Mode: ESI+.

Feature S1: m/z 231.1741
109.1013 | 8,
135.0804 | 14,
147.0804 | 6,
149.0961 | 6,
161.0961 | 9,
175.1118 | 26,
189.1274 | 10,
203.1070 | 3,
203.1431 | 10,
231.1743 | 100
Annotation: The ion is C16H23O+. RT = 9.9 min.
Peak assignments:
  109.1013 = C8H13+
  135.0804 = C9H11O+ loss of C7H12
  147.0804 = C10H11O+ loss of C6H12
  149.0961 = C10H13O+ loss of C6H10
  161.0961 = C11H13O+ loss of C5H10
  175.1118 = C12H15O+ loss of C4H8
  189.1274 = C13H17O+ loss of C3H6
  203.1431 = C14H19O+ loss of C2H4
  231.1743 = C16H23O+ (precursor)

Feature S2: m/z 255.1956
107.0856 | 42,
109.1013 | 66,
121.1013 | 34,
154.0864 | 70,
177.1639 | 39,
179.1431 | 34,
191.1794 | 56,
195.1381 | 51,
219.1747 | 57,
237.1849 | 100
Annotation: C15H27O3+; most likely C15H26O3 as [M+H]+. No structure assigned. RT = 7.4 min.
Peak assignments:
  107.0856 = C8H11+
  109.1013 = C8H13+
  121.1013 = C9H13+
  177.1639 = C13H21+ loss of C2H6O3
  179.1431 = C12H19O+ loss of C3H8O2
  191.1794 = C14H23+ loss of CH2O2 + H2O
  195.1381 = C12H19O2+ loss of C3H8O
  219.1747 = C15H23O+ loss of 2 H2O
  237.1849 = C15H25O2+ loss of H2O

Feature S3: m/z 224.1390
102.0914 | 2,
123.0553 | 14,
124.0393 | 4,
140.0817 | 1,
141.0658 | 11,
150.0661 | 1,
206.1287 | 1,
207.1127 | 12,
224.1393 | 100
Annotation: C11H18N3O2+; most likely C11H17N3O2 as [M+H]+. No structure assigned. RT = 10.7 min.
Peak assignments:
  102.0914 = C5H12NO+
  123.0553 = C6H7N2O+
  124.0393 = C6H6NO2+
  140.0817 = C6H10N3O+ loss of C5H8O
  141.0658 = C6H9N2O2+ loss of C5H9N
  150.0661 = C7H8N3O+ loss of C4H10O
  206.1287 = C11H16N3O+ loss of H2O
  207.1127 = C11H15N2O2+ loss of NH3
  224.1393 = C11H18N3O2+ (precursor)

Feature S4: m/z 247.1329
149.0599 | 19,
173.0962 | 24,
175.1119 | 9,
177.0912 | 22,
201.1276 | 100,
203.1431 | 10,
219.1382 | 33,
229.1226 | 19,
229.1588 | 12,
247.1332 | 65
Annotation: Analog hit: parthenolide | C=C1C(=O)OC2C1CCC(C)=CCCC1(C)OC21 | [M+H-H2O]+ | delta +15.9949 | +O. (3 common, 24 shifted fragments) Ion formula C15H19O3+. The scaffold is a hypothesis. RT = 8.9 min.
Peak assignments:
  149.0599 = C9H9O2+ loss of C6H10O
  173.0962 = C12H13O+ loss of C3H6O2
  175.1119 = C12H15O+ loss of C3H4O2
  177.0912 = C11H13O2+ loss of C4H6O
  201.1276 = C14H17O+ loss of CH2O2
  203.1431 = C14H19O+ loss of CO2
  219.1382 = C14H19O2+ loss of CO
  229.1226 = C15H17O2+ loss of H2O
  247.1332 = C15H19O3+ (precursor)

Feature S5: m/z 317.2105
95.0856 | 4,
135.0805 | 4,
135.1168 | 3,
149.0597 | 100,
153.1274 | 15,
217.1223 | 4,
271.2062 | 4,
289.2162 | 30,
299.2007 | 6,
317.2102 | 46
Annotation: The ion is C20H29O3+. RT = 11.3 min.
Peak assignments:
  149.0597 = C9H9O2+
  153.1274 = C10H17O+
  217.1223 = C14H17O2+
  289.2162 = C19H29O2+ loss of CO
  299.2007 = C20H27O2+ loss of H2O
  317.2102 = C20H29O3+ (precursor)

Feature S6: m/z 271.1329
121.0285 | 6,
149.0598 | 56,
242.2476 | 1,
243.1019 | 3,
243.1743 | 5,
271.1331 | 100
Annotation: The ion is C17H19O3+. Likely class: Benzene and substituted derivatives. RT = 11.4 min.
Peak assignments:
  121.0285 = C7H5O2+
  149.0598 = C9H9O2+
  243.1019 = C15H15O3+ loss of C2H4
  271.1331 = C17H19O3+ (precursor)

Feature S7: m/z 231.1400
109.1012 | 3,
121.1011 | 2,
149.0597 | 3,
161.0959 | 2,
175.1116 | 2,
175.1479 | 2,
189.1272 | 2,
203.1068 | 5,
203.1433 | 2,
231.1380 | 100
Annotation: The ion is C15H19O2+. RT = 8.9 min.
Peak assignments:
  109.1012 = C8H13+
  121.1011 = C9H13+
  149.0597 = C9H9O2+ loss of C6H10
  161.0959 = C11H13O+ loss of C4H6O
  175.1116 = C12H15O+ loss of C3H4O
  175.1479 = C13H19+ loss of C2O2
  189.1272 = C13H17O+ loss of C2H2O
  203.1068 = C13H15O2+ loss of C2H4
  203.1433 = C14H19O+ loss of CO
  231.1380 = C15H19O2+ (precursor)

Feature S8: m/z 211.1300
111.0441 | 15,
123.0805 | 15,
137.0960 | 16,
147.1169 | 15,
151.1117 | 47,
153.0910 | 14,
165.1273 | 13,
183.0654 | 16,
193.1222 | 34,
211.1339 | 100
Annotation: The ion is C12H19O3+. RT = 6.7 min.
Peak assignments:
  111.0441 = C6H7O2+
  123.0805 = C8H11O+ loss of C4H8O2
  137.0960 = C9H13O+ loss of C3H6O2
  147.1169 = C11H15+ loss of CH2O2 + H2O
  151.1117 = C10H15O+ loss of C2H4O2
  153.0910 = C9H13O2+ loss of C3H6O
  165.1273 = C11H17O+ loss of CH2O2
  193.1222 = C12H17O2+ loss of H2O
  211.1339 = C12H19O3+ (precursor)

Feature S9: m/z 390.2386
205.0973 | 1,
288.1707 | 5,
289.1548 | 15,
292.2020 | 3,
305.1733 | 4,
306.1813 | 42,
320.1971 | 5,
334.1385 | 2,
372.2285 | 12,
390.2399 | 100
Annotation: C21H32N3O4+; most likely C21H31N3O4 as [M+H]+. No structure assigned. RT = 10.2 min.
Peak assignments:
  288.1707 = C16H22N3O2+
  289.1548 = C16H21N2O3+
  292.2020 = C16H26N3O2+ loss of C5H6O2
  306.1813 = C16H24N3O3+ loss of C5H8O
  320.1971 = C17H26N3O3+ loss of C4H6O
  372.2285 = C21H30N3O3+ loss of H2O
  390.2399 = C21H32N3O4+ (precursor)

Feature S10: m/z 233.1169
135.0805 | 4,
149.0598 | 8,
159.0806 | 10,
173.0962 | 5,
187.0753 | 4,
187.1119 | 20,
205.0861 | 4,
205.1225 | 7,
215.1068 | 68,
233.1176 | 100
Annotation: The ion is C14H17O3+. RT = 6.9 min.
Peak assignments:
  135.0805 = C9H11O+ loss of C5H6O2
  149.0598 = C9H9O2+ loss of C5H8O
  159.0806 = C11H11O+ loss of C3H6O2
  173.0962 = C12H13O+ loss of C2H4O2
  187.0753 = C12H11O2+ loss of C2H6O
  187.1119 = C13H15O+ loss of CH2O2
  205.0861 = C12H13O3+ loss of C2H4
  205.1225 = C13H17O2+ loss of CO
  215.1068 = C14H15O2+ loss of H2O
  233.1176 = C14H17O3+ (precursor)

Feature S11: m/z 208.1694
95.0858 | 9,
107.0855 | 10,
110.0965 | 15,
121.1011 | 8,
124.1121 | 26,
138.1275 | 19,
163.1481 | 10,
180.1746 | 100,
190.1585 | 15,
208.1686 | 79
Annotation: The ion is C13H22NO+. RT = 6.5 min.
Peak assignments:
  95.0858 = C7H11+
  107.0855 = C8H11+
  110.0965 = C7H12N+ loss of C6H10O
  121.1011 = C9H13+ loss of C4H9NO
  124.1121 = C8H14N+ loss of C5H8O
  138.1275 = C9H16N+ loss of C4H6O
  163.1481 = C12H19+ loss of CH3NO
  180.1746 = C12H22N+ loss of CO
  190.1585 = C13H20N+ loss of H2O
  208.1686 = C13H22NO+ (precursor)

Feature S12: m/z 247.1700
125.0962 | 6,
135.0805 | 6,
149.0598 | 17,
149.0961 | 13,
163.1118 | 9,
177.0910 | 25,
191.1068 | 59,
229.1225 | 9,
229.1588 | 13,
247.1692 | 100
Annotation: The ion is C16H23O2+. RT = 11.0 min.
Peak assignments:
  125.0962 = C8H13O+
  135.0805 = C9H11O+
  149.0598 = C9H9O2+ loss of C7H14
  149.0961 = C10H13O+ loss of C6H10O
  163.1118 = C11H15O+ loss of C5H8O
  177.0910 = C11H13O2+ loss of C5H10
  191.1068 = C12H15O2+ loss of C4H8
  229.1588 = C16H21O+ loss of H2O
  247.1692 = C16H23O2+ (precursor)

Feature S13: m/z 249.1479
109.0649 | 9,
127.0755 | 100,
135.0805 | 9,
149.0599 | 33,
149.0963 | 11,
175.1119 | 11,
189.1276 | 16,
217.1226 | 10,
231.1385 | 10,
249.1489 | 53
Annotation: The ion is C15H21O3+. RT = 8.8 min.
Peak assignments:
  109.0649 = C7H9O+
  127.0755 = C7H11O2+
  135.0805 = C9H11O+
  149.0599 = C9H9O2+
  149.0963 = C10H13O+
  175.1119 = C12H15O+ loss of C3H6O2
  189.1276 = C13H17O+ loss of C2H4O2
  217.1226 = C14H17O2+ loss of CH4O
  231.1385 = C15H19O2+ loss of H2O
  249.1489 = C15H21O3+ (precursor)

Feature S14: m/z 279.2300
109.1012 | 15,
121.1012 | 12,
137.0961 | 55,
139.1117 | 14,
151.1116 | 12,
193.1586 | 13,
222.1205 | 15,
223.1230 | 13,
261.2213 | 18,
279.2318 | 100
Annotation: The ion is C18H31O2+. RT = 11.0 min.
Peak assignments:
  109.1012 = C8H13+
  121.1012 = C9H13+
  137.0961 = C9H13O+
  139.1117 = C9H15O+
  151.1116 = C10H15O+
  193.1586 = C13H21O+ loss of C5H10O
  261.2213 = C18H29O+ loss of H2O
  279.2318 = C18H31O2+ (precursor)

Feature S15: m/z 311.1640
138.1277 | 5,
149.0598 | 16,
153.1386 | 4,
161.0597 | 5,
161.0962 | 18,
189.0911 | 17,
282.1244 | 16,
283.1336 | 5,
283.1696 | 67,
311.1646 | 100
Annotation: The ion is C20H23O3+. RT = 11.3 min.
Peak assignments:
  149.0598 = C9H9O2+
  161.0597 = C10H9O2+
  161.0962 = C11H13O+
  189.0911 = C12H13O2+
  282.1244 = C18H18O3+•
  283.1336 = C18H19O3+ loss of C2H4
  283.1696 = C19H23O2+ loss of CO
  311.1646 = C20H23O3+ (precursor)

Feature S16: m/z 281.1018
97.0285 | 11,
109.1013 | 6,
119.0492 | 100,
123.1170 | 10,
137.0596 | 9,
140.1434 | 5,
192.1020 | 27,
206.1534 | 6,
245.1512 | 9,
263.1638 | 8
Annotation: The ion is C14H17O6+. RT = 7.8 min.
Peak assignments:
  97.0285 = C5H5O2+
  109.1013 = C8H13+
  119.0492 = C8H7O+
  137.0596 = C8H9O2+

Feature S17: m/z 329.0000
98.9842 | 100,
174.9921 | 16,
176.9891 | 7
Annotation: C10H14KN2O4S2+; most likely C10H14N2O4S2 as [M+K]+. No structure assigned. RT = 8.4 min.
Peak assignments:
  98.9842 = C2H4KO2+
  176.9891 = C6H6KN2S+

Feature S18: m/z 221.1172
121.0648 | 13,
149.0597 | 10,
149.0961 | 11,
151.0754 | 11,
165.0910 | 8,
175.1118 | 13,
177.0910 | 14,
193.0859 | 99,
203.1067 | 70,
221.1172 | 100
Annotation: The ion is C13H17O3+. RT = 7.4 min.
Peak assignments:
  121.0648 = C8H9O+
  149.0597 = C9H9O2+ loss of C4H8O
  149.0961 = C10H13O+ loss of C3H4O2
  151.0754 = C9H11O2+ loss of C4H6O
  165.0910 = C10H13O2+ loss of C3H4O
  175.1118 = C12H15O+ loss of CH2O2
  177.0910 = C11H13O2+ loss of C2H4O
  193.0859 = C11H13O3+ loss of C2H4
  203.1067 = C13H15O2+ loss of H2O
  221.1172 = C13H17O3+ (precursor)

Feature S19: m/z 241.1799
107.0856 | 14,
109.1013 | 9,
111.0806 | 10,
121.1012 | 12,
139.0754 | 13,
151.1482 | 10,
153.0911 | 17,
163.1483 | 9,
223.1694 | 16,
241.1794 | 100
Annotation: The ion is C14H25O3+. RT = 9.1 min.
Peak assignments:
  107.0856 = C8H11+
  109.1013 = C8H13+
  111.0806 = C7H11O+
  121.1012 = C9H13+
  139.0754 = C8H11O2+
  151.1482 = C11H19+ loss of C3H6O3
  153.0911 = C9H13O2+ loss of C5H12O
  163.1483 = C12H19+ loss of C2H6O3
  223.1694 = C14H23O2+ loss of H2O
  241.1794 = C14H25O3+ (precursor)

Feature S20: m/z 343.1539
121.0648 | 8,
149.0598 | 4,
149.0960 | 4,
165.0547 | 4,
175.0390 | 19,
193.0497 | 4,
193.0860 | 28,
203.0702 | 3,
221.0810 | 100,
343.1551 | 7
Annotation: The ion is C20H23O5+. RT = 11.4 min.
Peak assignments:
  121.0648 = C8H9O+
  149.0598 = C9H9O2+
  149.0960 = C10H13O+
  175.0390 = C10H7O3+
  193.0497 = C10H9O4+
  193.0860 = C11H13O3+
  221.0810 = C12H13O4+
  343.1551 = C20H23O5+ (precursor)

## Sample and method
Sample origin: Homo sapiens
MS platform: LTQ Orbitrap Velos
Preparation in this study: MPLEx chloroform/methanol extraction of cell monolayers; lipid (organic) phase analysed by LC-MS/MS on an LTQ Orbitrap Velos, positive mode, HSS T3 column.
Treatment: icMERS-CoV infection
Material: primary human airway epithelial cells
Time: 12 h
Method: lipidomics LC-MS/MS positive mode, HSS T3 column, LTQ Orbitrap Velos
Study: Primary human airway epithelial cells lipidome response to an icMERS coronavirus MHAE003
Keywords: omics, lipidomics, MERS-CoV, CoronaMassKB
